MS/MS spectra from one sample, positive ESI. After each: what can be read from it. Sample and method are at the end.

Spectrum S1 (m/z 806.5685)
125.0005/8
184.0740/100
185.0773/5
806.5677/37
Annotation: [M+H]+ of PC 38:6, C46H80NO8P. RT = 10.1 min.
Fragment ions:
- 125.0005 = C2H6O4P+
- 184.0740 = C5H15NO4P+
- 806.5677 = precursor

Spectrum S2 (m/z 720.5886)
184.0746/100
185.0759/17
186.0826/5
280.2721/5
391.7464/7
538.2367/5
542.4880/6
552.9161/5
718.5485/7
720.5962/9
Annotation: ether phosphatidylcholine; PC O-32:0; C40H82NO7P; [M+H]+. RT = 10.3 min.
Fragment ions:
- 184.0746 = C5H15NO4P+
- 720.5962 = precursor

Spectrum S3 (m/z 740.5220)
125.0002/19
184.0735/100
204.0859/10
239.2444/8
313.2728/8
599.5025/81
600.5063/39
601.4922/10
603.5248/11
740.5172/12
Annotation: Ion formula C41H75NO8P+; adduct and structure open. Likely class: Glycerophospholipids. RT = 10.4 min.
Fragment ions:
- 125.0002 = C2H6O4P+
- 184.0735 = C5H15NO4P+

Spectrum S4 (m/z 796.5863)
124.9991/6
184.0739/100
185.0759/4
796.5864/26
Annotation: Ion formula probably C45H83NO8P+. RT = 10.5 min.
Fragment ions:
- 184.0739 = C5H15NO4P+
- 796.5864 = precursor

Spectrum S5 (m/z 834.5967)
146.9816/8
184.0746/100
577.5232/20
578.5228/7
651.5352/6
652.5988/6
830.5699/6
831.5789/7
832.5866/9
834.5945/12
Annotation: Ion C48H85NO8P+, likely [M+H]+ of C48H84NO8P; structure open. RT = 10.5 min.
Fragment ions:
- 184.0746 = C5H15NO4P+
- 577.5232 = C37H69O4+

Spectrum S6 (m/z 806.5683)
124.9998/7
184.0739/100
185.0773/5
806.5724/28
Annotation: Ion C46H81NO8P+, likely [M+H]+ of C46H80NO8P; structure open. RT = 10.6 min.
Fragment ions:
- 124.9998 = C2H6O4P+
- 184.0739 = C5H15NO4P+
- 806.5724 = precursor

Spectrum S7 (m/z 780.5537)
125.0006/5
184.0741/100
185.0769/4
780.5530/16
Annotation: Fragments are those of a phosphatidylcholine. Mass fits PC 36:5, C44H78NO8P, as [M+H]+. Only the total of carbons and double bonds is known. RT = 10.7 min.
Fragment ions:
- 125.0006 = C2H6O4P+
- 184.0741 = C5H15NO4P+
- 780.5530 = precursor

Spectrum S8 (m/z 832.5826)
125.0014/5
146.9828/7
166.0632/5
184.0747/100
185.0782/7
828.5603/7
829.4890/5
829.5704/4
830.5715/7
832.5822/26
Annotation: Ion C48H83NO8P+, likely [M+H]+ of C48H82NO8P; structure open. RT = 10.7 min.
Fragment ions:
- 125.0014 = C2H6O4P+
- 166.0632 = C5H13NO3P+
- 184.0747 = C5H15NO4P+
- 832.5822 = precursor

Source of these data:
Acquired on: maXis 4G
Run type: blank
Dataset: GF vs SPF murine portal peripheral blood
